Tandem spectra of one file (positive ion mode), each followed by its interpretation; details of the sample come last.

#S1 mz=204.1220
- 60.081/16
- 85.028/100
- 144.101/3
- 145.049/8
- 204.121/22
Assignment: The ion is C9H18NO4+. (p = 1.00). It comes off at 1.8 min.
Peaks:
204.121 precursor
145.049 C6H9O4+ loss of C3H9N
85.028 C4H5O2+ loss of C5H13NO2
60.081 C3H10N+ loss of C6H8O4

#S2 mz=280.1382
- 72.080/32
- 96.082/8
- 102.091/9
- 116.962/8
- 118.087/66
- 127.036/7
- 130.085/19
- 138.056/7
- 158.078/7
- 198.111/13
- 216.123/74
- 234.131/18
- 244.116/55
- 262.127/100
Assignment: Likely formula C11H21NO7 ([M+H]+, ion C11H22NO7+). (p = 0.96). It comes off at 1.9 min.
Structure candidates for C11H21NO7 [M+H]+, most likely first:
N-(1-Deoxy-1-fructosyl)valine, CC(C)C(NCC1(O)OC(CO)C(O)C1O)C(=O)O, p=0.15
CC(C)C(NCC(=O)C(O)C(O)C(O)CO)C(=O)O, p=0.08
N-(1-deoxy-fructopyranos-1-yl)-valine betaine, CC(C)C(NCC1(O)OCC(O)C(O)C1O)C(=O)O, p=0.07
other, p=0.70
Peaks:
262.127 C11H20NO6+ loss of H2O
244.116 C11H18NO5+ loss of 2 H2O
234.131 C10H20NO5+ loss of CH2O2
216.123 C10H18NO4+ loss of CH2O2 + H2O
198.111 C10H16NO3+ loss of CH6O4
130.085 C6H12NO2+ loss of C5H10O5
102.091 C5H12NO+ loss of C6H10O6
72.080 C4H10N+

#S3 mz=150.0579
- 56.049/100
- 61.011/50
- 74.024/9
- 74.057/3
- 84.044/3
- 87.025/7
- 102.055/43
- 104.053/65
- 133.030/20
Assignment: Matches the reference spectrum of Methionine. Formula C5H11NO2S, ion [M+H]+, structure CSCCC(N)C(=O)O. It comes off at 2.0 min.
Peaks:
133.030 C5H9O2S+ loss of NH3
104.053 C4H10NS+ loss of CH2O2
102.055 C4H8NO2+ loss of CH4S
87.025 C4H7S+ loss of CH5NO2
84.044 C4H6NO+ loss of CH6OS
74.024 C2H4NO2+ loss of C3H8S
61.011 C2H5S+ loss of C3H7NO2
56.049 C3H6N+ loss of C2H6O2S

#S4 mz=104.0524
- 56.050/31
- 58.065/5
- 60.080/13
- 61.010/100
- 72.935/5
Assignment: The ion is C4H10NS+. May be an in-source fragment. (p = 1.00). It comes off at 2.0 min.
Peaks:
61.010 C2H5S+ loss of C2H5N
60.080 C3H10N+ loss of CS
58.065 C3H8N+ loss of CH2S
56.050 C3H6N+ loss of CH4S

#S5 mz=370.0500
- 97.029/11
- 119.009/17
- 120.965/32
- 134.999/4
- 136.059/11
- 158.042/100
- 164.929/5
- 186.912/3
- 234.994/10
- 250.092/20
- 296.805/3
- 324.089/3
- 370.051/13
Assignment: C10H14N5O7P, seen as [M+Na]+. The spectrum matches adenosine 5'-monophosphate, Nc1ncnc2c1ncn2C1OC(COP(=O)(O)O)C(O)C1O (MSI level 2). It comes off at 2.1 min.
Peaks:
370.051 precursor
158.042 C4H9NNaO4+
97.029 C5H5O2+

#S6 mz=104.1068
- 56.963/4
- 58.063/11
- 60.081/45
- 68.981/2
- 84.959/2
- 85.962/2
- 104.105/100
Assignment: The ion is C5H14NO+. (p = 1.00). It comes off at 2.3 min.
Peaks:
104.105 precursor
60.081 C3H10N+ loss of C2H4O

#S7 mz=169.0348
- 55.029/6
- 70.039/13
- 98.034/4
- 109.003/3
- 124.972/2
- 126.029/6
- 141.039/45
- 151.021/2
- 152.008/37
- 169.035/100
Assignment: Putatively Uric acid (C5H4N4O3, [M+H]+): [nH]1c(=O)[nH]c(=O)c2[nH]c(=O)[nH]c12. It comes off at 2.3 min.
Peaks:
169.035 precursor
141.039 C4H5N4O2+ loss of CO
126.029 C4H4N3O2+ loss of HNCO
98.034 C3H4N3O+ loss of C2HNO2

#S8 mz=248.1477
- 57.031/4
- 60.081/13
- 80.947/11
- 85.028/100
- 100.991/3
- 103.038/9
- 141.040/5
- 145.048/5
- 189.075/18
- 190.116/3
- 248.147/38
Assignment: Level 3: CAR 4:0;O | C11H21NO5 | [M+H]+. It comes off at 2.4 min.
Peaks:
248.147 precursor
189.075 C8H13O5+ loss of C3H9N
145.048 C6H9O4+ loss of C5H13NO
103.038 C4H7O3+ loss of C7H15NO2
85.028 C4H5O2+ loss of C7H17NO3
60.081 C3H10N+ loss of C8H12O5

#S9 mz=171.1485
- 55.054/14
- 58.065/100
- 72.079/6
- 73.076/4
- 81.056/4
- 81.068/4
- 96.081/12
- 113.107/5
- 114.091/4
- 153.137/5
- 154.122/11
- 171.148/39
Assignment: Likely formula C9H18N2O ([M+H]+, ion C9H19N2O+). (p = 0.97). It comes off at 2.5 min.
Structure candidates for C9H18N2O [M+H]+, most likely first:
CC1(C)CC(=NO)CC(C)(C)N1, p=0.38
other, p=0.62
Peaks:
171.148 precursor
154.122 C9H16NO+ loss of NH3
153.137 C9H17N2+ loss of H2O
113.107 C6H13N2+ loss of C3H6O
96.081 C6H10N+ loss of C3H9NO
73.076 C3H9N2+ loss of C6H10O
72.079 C4H10N+ loss of C5H9NO
58.065 C3H8N+ loss of C6H11NO
55.054 C4H7+ loss of C5H12N2O

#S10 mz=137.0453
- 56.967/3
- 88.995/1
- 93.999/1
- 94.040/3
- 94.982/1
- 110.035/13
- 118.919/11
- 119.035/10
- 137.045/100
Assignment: Likely formula C5H4N4O ([M+H]+, ion C5H5N4O+). (p = 0.99). It comes off at 2.5 min.
Structure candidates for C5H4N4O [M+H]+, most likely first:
Hypoxanthine, Oc1ncnc2nc[nH]c12, p=0.24
Allopurinol, Oc1ncnc2n[nH]cc12, p=0.16
3H-[1,2,4]triazolo[1,5-c]pyrimidin-7-one, O=c1cc2nc[nH]n2cn1, p=0.08
8H-purin-2-ol, Oc1ncc2c(n1)=NCN=2, p=0.07
other, p=0.45
Peaks:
137.045 precursor
119.035 C5H3N4+ loss of H2O
110.035 C4H4N3O+ loss of HCN
94.040 C4H4N3+ loss of HNCO

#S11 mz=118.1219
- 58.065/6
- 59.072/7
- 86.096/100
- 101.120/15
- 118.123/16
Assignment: The ion is C6H16NO+. (p = 1.00). It comes off at 2.5 min.
Structure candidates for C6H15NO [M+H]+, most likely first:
N,N-diethylethanamine oxide, CC[N+]([O-])(CC)CC, p=0.11
other, p=0.89
Peaks:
118.123 precursor
86.096 C5H12N+ loss of CH4O
58.065 C3H8N+ loss of C3H8O

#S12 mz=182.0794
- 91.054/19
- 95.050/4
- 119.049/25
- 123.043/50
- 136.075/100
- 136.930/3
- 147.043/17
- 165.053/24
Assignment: [M+H]+, C9H11NO3, NC(Cc1ccc(O)cc1)C(=O)O, Tyrosine [level 2]. It comes off at 2.8 min.
Peaks:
165.053 C9H9O3+ loss of NH3
147.043 C9H7O2+ loss of H2O + NH3
136.075 C8H10NO+ loss of CH2O2
123.043 C7H7O2+ loss of C2H5NO
119.049 C8H7O+ loss of CH5NO2
95.050 C6H7O+ loss of C3H5NO2
91.054 C7H7+ loss of C2H5NO3

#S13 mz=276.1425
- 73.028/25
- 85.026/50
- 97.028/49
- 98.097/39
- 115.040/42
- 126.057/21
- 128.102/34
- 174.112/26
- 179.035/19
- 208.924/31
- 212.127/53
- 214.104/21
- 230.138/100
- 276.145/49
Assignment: The ion is C12H22NO6+. (p = 0.96). It comes off at 3.1 min.
Peaks:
276.145 precursor
230.138 C11H20NO4+ loss of CH2O2
212.127 C11H18NO3+ loss of CH2O2 + H2O
174.112 C8H16NO3+ loss of C4H6O3
115.040 C8H5N+•
98.097 C6H12N+ loss of C6H10O6
97.028 C5H5O2+ loss of C7H17NO4
73.028 C3H5O2+

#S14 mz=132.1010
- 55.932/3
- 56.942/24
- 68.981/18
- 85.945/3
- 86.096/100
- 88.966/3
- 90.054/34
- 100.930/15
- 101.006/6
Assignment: Likely formula C6H13NO2 ([M+H]+, ion C6H14NO2+). (p = 0.98). It comes off at 3.3 min.
Peaks:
90.054 C3H8NO2+ loss of C3H6
86.096 C5H12N+ loss of CH2O2

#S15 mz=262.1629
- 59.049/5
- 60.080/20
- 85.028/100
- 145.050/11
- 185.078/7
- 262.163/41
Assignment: Level 3: CAR 5:0;O | C12H23NO5 | [M+H]+. The places of the oxygens and of any double bond are not determined. It comes off at 3.3 min.
Peaks:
262.163 precursor
145.050 C6H9O4+ loss of C6H15NO
85.028 C4H5O2+ loss of C8H19NO3
60.080 C3H10N+
59.049 C3H7O+

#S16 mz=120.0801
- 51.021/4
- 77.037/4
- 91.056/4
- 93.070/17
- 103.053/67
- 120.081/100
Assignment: The ion is C8H10N+. (p = 1.00). It comes off at 4.2 min.
Peaks:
120.081 precursor
103.053 C8H7+ loss of NH3
93.070 C7H9+ loss of HCN

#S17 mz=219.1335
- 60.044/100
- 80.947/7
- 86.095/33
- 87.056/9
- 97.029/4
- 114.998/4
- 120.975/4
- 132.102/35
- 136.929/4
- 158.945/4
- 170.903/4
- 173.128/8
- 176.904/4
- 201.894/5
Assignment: Formula C9H18N2O4, ion [M+H]+. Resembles Serylleucine (CC(C)CC(NC(=O)C(N)CO)C(=O)O) but not peak for peak; possibly an isomer. It comes off at 4.3 min.
Peaks:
173.128 C8H17N2O2+ loss of CH2O2
132.102 C6H14NO2+ loss of C3H5NO2
87.056 C3H7N2O+ loss of C6H12O3
86.095 C5H12N+ loss of C4H7NO4
60.044 C2H6NO+ loss of C7H13NO3

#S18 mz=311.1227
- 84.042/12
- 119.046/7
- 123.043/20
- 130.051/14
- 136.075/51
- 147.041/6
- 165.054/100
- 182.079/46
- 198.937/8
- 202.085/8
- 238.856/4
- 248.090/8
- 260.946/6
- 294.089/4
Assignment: Neutral formula C14H18N2O6 ([M+H]+); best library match Glutamyltyrosine, SMILES NC(CCC(O)=NC(Cc1ccc(O)cc1)C(=O)O)C(=O)O. Stereochemistry is not determined. It comes off at 4.6 min.
Peaks:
248.090 C13H14NO4+ loss of CH5NO2
202.085 C12H12NO2+ loss of C2H7NO4
182.079 C9H12NO3+ loss of C5H7NO3
165.054 C9H9O3+ loss of C5H10N2O3
136.075 C8H10NO+ tyrosine immonium
130.051 C8H6N2+•
123.043 C7H7O2+ loss of C7H12N2O4

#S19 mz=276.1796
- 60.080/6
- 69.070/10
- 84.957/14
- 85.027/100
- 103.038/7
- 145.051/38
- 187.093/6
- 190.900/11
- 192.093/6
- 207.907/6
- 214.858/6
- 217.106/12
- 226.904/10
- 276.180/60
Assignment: Level 3: CAR 6:0;O | C13H25NO5 | [M+H]+. The places of the oxygens and of any double bond are not determined. It comes off at 4.8 min.
Peaks:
276.180 precursor
217.106 C10H17O5+ loss of C3H9N
103.038 C4H7O3+ loss of C9H19NO2
85.027 C4H5O2+ loss of C9H21NO3
69.070 C5H9+
60.080 C3H10N+

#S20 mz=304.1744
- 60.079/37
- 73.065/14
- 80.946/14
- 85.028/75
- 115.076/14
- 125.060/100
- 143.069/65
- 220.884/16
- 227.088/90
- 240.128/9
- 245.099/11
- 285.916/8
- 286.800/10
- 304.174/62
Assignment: [M+H]+ of CAR 7:1;O2, C14H25NO6 (rule-based lipid annotation). The places of the oxygens and of any double bond are not determined. It comes off at 5.1 min.
Peaks:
304.174 precursor
245.099 C11H17O6+ loss of C3H9N
143.069 C7H11O3+ loss of C7H15NO3
115.076 C6H11O2+ loss of C8H15NO4
85.028 C4H5O2+
73.065 C4H9O+
60.079 C3H10N+

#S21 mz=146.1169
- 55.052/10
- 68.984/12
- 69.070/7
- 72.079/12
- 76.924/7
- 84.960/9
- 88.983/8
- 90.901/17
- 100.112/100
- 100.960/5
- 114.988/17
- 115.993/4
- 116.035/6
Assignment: The ion is C7H16NO2+. (p = 1.00). It comes off at 5.3 min.
Peaks:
100.112 C6H14N+ loss of CH2O2
69.070 C5H9+ loss of C2H7NO2

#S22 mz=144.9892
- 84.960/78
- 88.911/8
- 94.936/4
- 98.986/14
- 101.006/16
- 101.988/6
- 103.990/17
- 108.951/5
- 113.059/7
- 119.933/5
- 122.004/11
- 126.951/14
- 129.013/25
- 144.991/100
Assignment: Unknown. It comes off at 5.4 min.

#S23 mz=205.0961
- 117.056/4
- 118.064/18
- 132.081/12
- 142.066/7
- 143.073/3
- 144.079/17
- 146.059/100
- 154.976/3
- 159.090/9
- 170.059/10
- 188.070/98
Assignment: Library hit: Tryptophan; C11H12N2O2; [M+H]+; NC(Cc1c[nH]c2ccccc12)C(=O)O. Ambiguous: O=C(O)CNCc1c[nH]c2ccccc12 fits too. It comes off at 5.5 min.
Peaks:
188.070 C11H10NO2+ loss of NH3
170.059 C11H8NO+ loss of H2O + NH3
146.059 C9H8NO+ loss of C2H5NO
144.079 C10H10N+ loss of CH3NO2
132.081 C9H10N+ loss of C2H3NO2
118.064 C8H8N+ loss of C3H5NO2

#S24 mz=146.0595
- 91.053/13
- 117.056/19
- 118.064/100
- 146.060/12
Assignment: The ion is C9H8NO+. May be an in-source fragment. (p = 1.00). It comes off at 5.5 min.
Peaks:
146.060 precursor
118.064 C8H8N+ loss of CO
117.056 C8H7N+•
91.053 C7H7+ loss of C2HNO

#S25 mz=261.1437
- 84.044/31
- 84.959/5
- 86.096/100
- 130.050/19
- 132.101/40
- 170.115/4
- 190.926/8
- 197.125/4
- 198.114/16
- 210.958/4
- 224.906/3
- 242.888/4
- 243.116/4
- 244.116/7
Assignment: [M+H]+, C11H20N2O5, CC(C)CC(NC(=O)CCC(N)C(=O)O)C(=O)O, gamma-Glutamylleucine [level 2] No standard was run, so an isomer is possible. It comes off at 5.9 min.
Peaks:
244.116 C11H18NO5+ loss of NH3
132.101 C6H14NO2+ loss of C5H7NO3
130.050 C5H8NO3+ loss of C6H13NO2
86.096 C5H12N+ loss of C6H9NO5
84.044 C4H6NO+ loss of C7H15NO4

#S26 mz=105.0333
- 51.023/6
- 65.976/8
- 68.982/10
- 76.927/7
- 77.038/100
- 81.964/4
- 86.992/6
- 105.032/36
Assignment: The ion is C7H5O+. (p = 1.00). It comes off at 6.4 min.
Structure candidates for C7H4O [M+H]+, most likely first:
hept-2-en-4,6-diynal, C#CC#CC=CC=O, p=0.11
other, p=0.89
Peaks:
105.032 precursor
77.038 C6H5+ loss of CO
51.023 C4H3+ loss of C3H2O

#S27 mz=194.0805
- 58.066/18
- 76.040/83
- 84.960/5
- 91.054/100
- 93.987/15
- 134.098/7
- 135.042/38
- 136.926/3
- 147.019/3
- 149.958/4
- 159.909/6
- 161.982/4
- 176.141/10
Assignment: Phenylacetylglycine, O=C(O)CNC(=O)Cc1ccccc1; C10H11NO3, [M+H]+. No standard was run. (p = 0.90). It comes off at 7.1 min.
Structure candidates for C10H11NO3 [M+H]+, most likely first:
Phenylacetylglycine, O=C(O)CNC(=O)Cc1ccccc1, p=0.90
other, p=0.10
Peaks:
135.042 C8H7O2+ loss of C2H5NO
91.054 C7H7+ benzyl/tropylium
76.040 C2H6NO2+ loss of C8H6O
58.066 C3H8N+ loss of C7H4O3

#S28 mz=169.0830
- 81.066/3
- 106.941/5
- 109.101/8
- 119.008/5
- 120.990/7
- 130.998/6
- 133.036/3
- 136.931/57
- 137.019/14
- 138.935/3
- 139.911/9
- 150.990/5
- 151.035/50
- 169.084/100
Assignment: Unassigned. It comes off at 8.2 min.

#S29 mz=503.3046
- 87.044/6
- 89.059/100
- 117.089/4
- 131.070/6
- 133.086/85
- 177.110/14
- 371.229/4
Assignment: Level 2: undecaethylene glycol | C22H46O12 | [M+H]+ | OCCOCCOCCOCCOCCOCCOCCOCCOCCOCCOCCO Stereochemistry is not determined. It comes off at 8.7 min.
Peaks:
133.086 C6H13O3+
131.070 C6H11O3+
117.089 C6H13O2+
89.059 C4H9O2+
87.044 C4H7O2+

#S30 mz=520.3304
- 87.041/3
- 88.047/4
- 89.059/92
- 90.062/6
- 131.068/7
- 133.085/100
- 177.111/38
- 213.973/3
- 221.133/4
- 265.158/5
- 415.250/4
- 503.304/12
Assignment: C22H46O12, seen as [M+NH4]+. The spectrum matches undecaethylene glycol, OCCOCCOCCOCCOCCOCCOCCOCCOCCOCCOCCO (MSI level 2). It comes off at 8.8 min.
Peaks:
503.304 C22H47O12+ loss of NH3
177.111 C8H17O4+
133.085 C6H13O3+
131.068 C6H11O3+
89.059 C4H9O2+

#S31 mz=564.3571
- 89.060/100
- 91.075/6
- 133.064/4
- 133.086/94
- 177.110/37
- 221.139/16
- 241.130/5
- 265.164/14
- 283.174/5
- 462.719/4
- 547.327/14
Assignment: C24H50O13, [M+NH4]+: dodecaethylene glycol or an isomer (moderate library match). OCCOCCOCCOCCOCCOCCOCCOCCOCCOCCOCCOCCO. It comes off at 9.1 min.
Peaks:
265.164 C12H25O6+
221.139 C13H19NO2+•
177.110 C8H17O4+
133.086 C6H13O3+
91.075 C4H11O2+
89.060 C4H9O2+

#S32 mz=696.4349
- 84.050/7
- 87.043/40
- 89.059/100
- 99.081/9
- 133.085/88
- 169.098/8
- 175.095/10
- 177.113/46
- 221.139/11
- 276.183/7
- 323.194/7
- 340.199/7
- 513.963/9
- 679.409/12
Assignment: The ion is C30H66NO16+. (p = 0.98). It comes off at 9.9 min.
Peaks:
679.409 C30H63O16+ loss of NH3
221.139 C13H19NO2+•
177.113 C11H15NO+•
175.095 C8H15O4+
133.085 C6H13O3+
99.081 C6H11O+
89.059 C4H9O2+
87.043 C4H7O2+

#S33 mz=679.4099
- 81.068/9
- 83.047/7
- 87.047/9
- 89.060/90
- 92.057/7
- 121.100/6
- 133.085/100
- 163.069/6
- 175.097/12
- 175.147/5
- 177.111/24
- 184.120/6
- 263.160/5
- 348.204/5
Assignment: HO-PEG15-OH, OCCOCCOCCOCCOCCOCCOCCOCCOCCOCCOCCOCCOCCOCCOCCO; C30H62O16, [M+H]+. No standard was run. (p = 0.94). It comes off at 9.9 min.
Structure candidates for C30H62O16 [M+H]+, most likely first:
HO-PEG15-OH, OCCOCCOCCOCCOCCOCCOCCOCCOCCOCCOCCOCCOCCOCCOCCO, p=0.94
other, p=0.06
Peaks:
177.111 C8H17O4+
175.147 C13H19+
133.085 C6H13O3+
121.100 C9H13+
89.060 C4H9O2+

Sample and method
Species: Mus musculus
Mass spectrometer: 6545 Q-TOF LC/MS
Preparation in this study: BALF extracted with chloroform-methanol-water (1:3:1); Agilent 6545 Q-TOF, Poroshell 120 SB-C18 reversed-phase column, positive ESI mode, MS1 threshold 1E4, MS2 1E3.
Sample: extract: chloroform-methanol-water (1:3:1); treatment: ARDS, LPS; latitude and longitude as deposited: 40.00 N, 83.02 W; material: bronchoalveolar lavage fluid; health: ARDS
Project: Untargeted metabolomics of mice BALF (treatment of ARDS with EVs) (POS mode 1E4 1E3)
Keywords: BALF, Mouse, ARDS, lung inflammation, Extracellular vesicles
Repository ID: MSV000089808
